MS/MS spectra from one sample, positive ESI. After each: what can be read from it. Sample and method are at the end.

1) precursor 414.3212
81.0705 13 C6H9+
85.1016 14 C6H13+
89.0602 51
93.0705 15 C7H9+
95.0863 19 C7H11+
107.0859 8 C8H11+
109.1015 20 C8H13+
119.0858 9 C9H11+
121.0650 100 C8H9O+
121.1014 13 C9H13+
133.0862 30
133.1018 11 C10H13+
135.0806 12 C9H11O+
135.1171 11 C10H15+
145.1013 9 C11H13+
147.0804 10 C10H11O+
159.1171 8 C12H15+
163.1482 8 C12H19+
165.0911 59 C10H13O2+
179.1064 9 C11H15O2+
197.1179 12 C11H17O3+
209.1175 19 C12H17O3+
271.1539 96 C14H23O5+
291.2310 9
329.2475 9 C22H33O2+
347.2587 18 C22H35O3+
365.2687 14 C22H37O4+
397.2946 13 C23H41O5+
Result: Composition C23H44NO5+; not identified further. Observed at 10.8 min.

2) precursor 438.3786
83.0862 4
85.1018 34 C6H13+
87.0446 2
89.0603 100
97.1018 4 C7H13+
99.1173 4 C7H15+
103.0392 3
107.0708 3
109.1016 2
111.1172 5 C8H15+
113.1329 3
117.0916 2
125.1329 2
130.0866 3
133.0861 78
149.0234 15
151.0965 6 C6H15O4+
177.1123 15
195.1224 6 C8H19O5+
239.1490 48 C10H23O6+
271.2640 2
315.2899 3
421.3526 43 C23H49O6+
Result: C23H52NO6+; most likely C23H48O6 as [M+NH4]+. No structure assigned. Likely class: Organooxygen compounds. Observed at 10.9 min.
Structure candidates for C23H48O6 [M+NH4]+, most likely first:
30% 2-[2-[2-[2-(2-tridecoxyethoxy)ethoxy]ethoxy]ethoxy]ethanol, CCCCCCCCCCCCCOCCOCCOCCOCCOCCO
70% not listed

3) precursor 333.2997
83.0861 2
85.1018 57 C6H13+
89.0603 100
99.1175 4 C7H15+
107.0707 8 C4H11O3+
130.0865 4
133.0860 22
151.0966 67 C6H15O4+
221.1214 2
301.2151 3
333.3010 2 precursor
Result: Composition C19H41O4+; not identified further. Likely class: Organooxygen compounds. Observed at 10.9 min.

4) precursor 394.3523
85.1018 25 C6H13+
87.0447 3
89.0603 96
99.1172 3
107.0707 8 C4H11O3+
117.0549 24 C5H9O3+
130.0865 3
133.0861 54
149.0234 3
151.0966 8 C6H15O4+
177.1123 11
195.1229 100 C8H19O5+
223.1179 7
349.2954 6 C19H41O5+
377.3263 26 C21H45O5+
Result: C21H48NO5+; most likely C21H44O5 as [M+NH4]+. No structure assigned. Likely class: Organooxygen compounds. Observed at 11.0 min.
Structure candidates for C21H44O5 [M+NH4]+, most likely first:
13% 2-[2-[2-(2-tridecoxyethoxy)ethoxy]ethoxy]ethanol, CCCCCCCCCCCCCOCCOCCOCCOCCO
6% 2-[2-[2-(2-tridecan-7-yloxyethoxy)ethoxy]ethoxy]ethanol, CCCCCCC(CCCCCC)OCCOCCOCCOCCO
4% CCCCCCCCCCCC(C)OCCOCCOCCOCCO (in silico)
77% not listed

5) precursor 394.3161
85.1018 15 C6H13+
87.0446 5 C4H7O2+
89.0603 48 C4H9O2+
103.0758 2
107.0706 3
117.0549 100 C5H9O3+
133.0860 21 C6H13O3+
147.1015 2
149.0233 3
151.0966 4
161.0808 3
163.0966 5 C7H15O4+
177.1120 4 C8H17O4+
195.1228 35 C8H19O5+
223.1176 16 C9H19O6+
243.2319 3
377.3275 12
Result: C20H44NO6+; most likely C20H40O6 as [M+NH4]+. No structure assigned. Likely class: Carboxylic acids and derivatives. Observed at 11.0 min.
Structure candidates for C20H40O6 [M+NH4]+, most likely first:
12% CCCCCCCCCCCOCCOCCOCCOCC(=O)OC (in silico)
88% not listed

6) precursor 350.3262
85.1018 12 C6H13+
89.0603 82
107.0706 7 C4H11O3+
117.0549 14 C5H9O3+
130.0863 2
133.0861 15
151.0966 100 C6H15O4+
179.0912 3
333.2995 3
Result: C19H44NO4+; most likely C19H40O4 as [M+NH4]+. No structure assigned. Likely class: Organooxygen compounds. Observed at 11.0 min.
Structure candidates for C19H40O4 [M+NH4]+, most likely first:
48% 2-[2-(2-tridecoxyethoxy)ethoxy]ethanol, CCCCCCCCCCCCCOCCOCCOCCO
52% not listed

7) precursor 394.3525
83.0861 2
85.1018 16 C6H13+
87.0447 2
89.0603 100
97.1017 2
107.0707 10 C4H11O3+
130.0866 3
133.0861 58
151.0967 11 C6H15O4+
177.1123 11
195.1228 96 C8H19O5+
227.2007 5
349.1840 2
377.3259 22 C21H45O5+
Result: C21H48NO5+; most likely C21H44O5 as [M+NH4]+. No structure assigned. Likely class: Organooxygen compounds. Observed at 11.1 min.
Structure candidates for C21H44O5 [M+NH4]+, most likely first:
13% 2-[2-[2-(2-tridecoxyethoxy)ethoxy]ethoxy]ethanol, CCCCCCCCCCCCCOCCOCCOCCOCCO
6% 2-[2-[2-(2-tridecan-7-yloxyethoxy)ethoxy]ethoxy]ethanol, CCCCCCC(CCCCCC)OCCOCCOCCOCCO
4% CCCCCCCCCCCC(C)OCCOCCOCCOCCO (in silico)
77% not listed

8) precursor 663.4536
147.1177 2
251.0470 3
327.0777 19
383.1407 32 C22H24O4P+
439.2034 47 C26H32O4P+
495.2660 100 C30H40O4P+
551.3286 63 C34H48O4P+
607.3910 34 C38H56O4P+
663.4565 7 precursor
Result: Tris(2,4-di-tert-butylphenyl)phosphate, C42H63O4P, [M+H]+, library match (level 2). SMILES CC(C)(C)c1ccc(OP(=O)(Oc2ccc(C(C)(C)C)cc2C(C)(C)C)Oc2ccc(C(C)(C)C)cc2C(C)(C)C)c(C(C)(C)C)c1. Compound class: Organic phosphoric acids and derivatives. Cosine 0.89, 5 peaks. Observed at 11.1 min.

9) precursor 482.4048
83.0862 3
85.1018 14 C6H13+
87.0446 3
89.0603 100
97.1016 4 C7H13+
99.1171 2
107.0707 2
111.1173 3
117.0912 4
130.0864 3
133.0860 58
177.1122 18
195.1232 3
239.1496 4 C10H23O6+
271.2631 7
283.1749 21 C12H27O7+
465.3784 22 C25H53O7+
Result: C25H56NO7+; most likely C25H52O7 as [M+NH4]+. No structure assigned. Likely class: Organooxygen compounds. Observed at 11.1 min.
Structure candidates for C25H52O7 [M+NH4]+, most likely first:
30% CCCCCCCCCCCCCOCCOCCOCCOCCOCCOCCO
9% CC(C)CCCCCCCCCCOCCOCCOCCOCCOCCOCCO
61% not listed

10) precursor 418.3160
81.0704 11 C6H9+
83.0862 9 C6H11+
87.0446 9 C4H7O2+
93.0705 5 C7H9+
95.0861 10 C7H11+
97.0653 9 C6H9O+
97.1018 5 C7H13+
101.0602 67 C5H9O2+
107.0860 9 C8H11+
109.1014 16 C8H13+
111.0445 34 C6H7O2+
115.0395 6 C5H7O3+
115.0757 20 C6H11O2+
121.1013 10 C9H13+
123.1172 7 C9H15+
129.0548 100 C6H9O3+
135.1172 8 C10H15+
143.0706 18 C7H11O3+
147.0648 6 C6H11O4+
149.1326 6 C11H17+
161.0809 33 C7H13O4+
163.1485 5 C12H19+
205.1952 9 C15H25+
209.1902 6 C14H25O+
223.2060 13 C15H27O+
255.2306 16
337.2377 5 C20H33O4+
351.2896 5
Result: C22H44NO6+; most likely C22H40O6 as [M+NH4]+. No structure assigned. Likely class: Fatty Acyls. Observed at 11.1 min.

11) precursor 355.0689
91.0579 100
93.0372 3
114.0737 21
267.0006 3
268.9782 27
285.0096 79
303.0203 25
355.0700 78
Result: Not annotated. Observed at 11.5 min.

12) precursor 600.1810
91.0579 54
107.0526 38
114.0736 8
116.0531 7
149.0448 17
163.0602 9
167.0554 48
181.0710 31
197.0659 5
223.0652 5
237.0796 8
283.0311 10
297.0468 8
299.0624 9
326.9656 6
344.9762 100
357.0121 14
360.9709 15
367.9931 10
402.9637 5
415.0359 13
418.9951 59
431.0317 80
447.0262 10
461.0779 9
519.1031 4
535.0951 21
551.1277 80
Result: No annotation. Observed at 11.6 min.

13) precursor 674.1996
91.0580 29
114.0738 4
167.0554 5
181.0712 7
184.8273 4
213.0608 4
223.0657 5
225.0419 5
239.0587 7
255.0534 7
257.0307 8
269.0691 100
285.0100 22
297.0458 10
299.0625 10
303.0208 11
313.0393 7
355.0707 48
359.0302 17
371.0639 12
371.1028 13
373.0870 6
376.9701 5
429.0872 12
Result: No annotation. Observed at 11.8 min.

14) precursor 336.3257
79.0549 11 C6H7+
81.0705 69 C6H9+
83.0862 48 C6H11+
85.1017 11 C6H13+
89.0606 12
91.0548 11 C7H7+
93.0702 11 C7H9+
95.0861 100 C7H11+
97.1017 46 C7H13+
100.0763 9 C5H10NO+
105.0705 11 C8H9+
107.0860 19 C8H11+
109.1015 52 C8H13+
111.0805 12 C7H11O+
111.1171 15 C8H15+
114.0921 14 C6H12NO+
119.0859 11 C9H11+
121.1013 21 C9H13+
123.1166 28 C9H15+
133.1015 14 C10H13+
135.1171 26 C10H15+
147.1170 12 C11H15+
149.1326 10 C11H17+
161.1326 16 C12H17+
175.1483 13 C13H19+
301.2891 37 C22H37+
319.3002 64 C22H39O+
336.3276 28 precursor
Result: C22H42NO+; most likely C22H41NO as [M+H]+. No structure assigned. Observed at 11.8 min.

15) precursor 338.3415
81.0705 31 C6H9+
83.0861 54 C6H11+
85.1017 14 C6H13+
86.0605 9 C4H8NO+
93.0706 14 C7H9+
95.0861 34 C7H11+
97.0655 18 C6H9O+
97.1017 49 C7H13+
100.0761 19 C5H10NO+
107.0859 16 C8H11+
109.1015 23 C8H13+
111.0809 19 C7H11O+
111.1171 27 C8H15+
114.0918 21 C6H12NO+
121.1014 25 C9H13+
123.1169 16 C9H15+
125.0962 11 C8H13O+
125.1327 9 C9H17+
128.1070 11 C7H14NO+
135.1169 28 C10H15+
139.1118 10 C9H15O+
149.1327 19 C11H17+
153.1282 7 C10H17O+
163.1480 10 C12H19+
177.1637 7 C13H21+
303.3044 38 C22H39+
321.3150 42 C22H41O+
338.3419 100 precursor
Result: Composition C22H44NO+; not identified further. Likely class: Fatty Acyls. May be an in-source fragment. Observed at 12.5 min.

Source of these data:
Instrument: Q Exactive
Sample: run type: pooled QC; method: acidic mobile phase
Project: 2D-DOM I
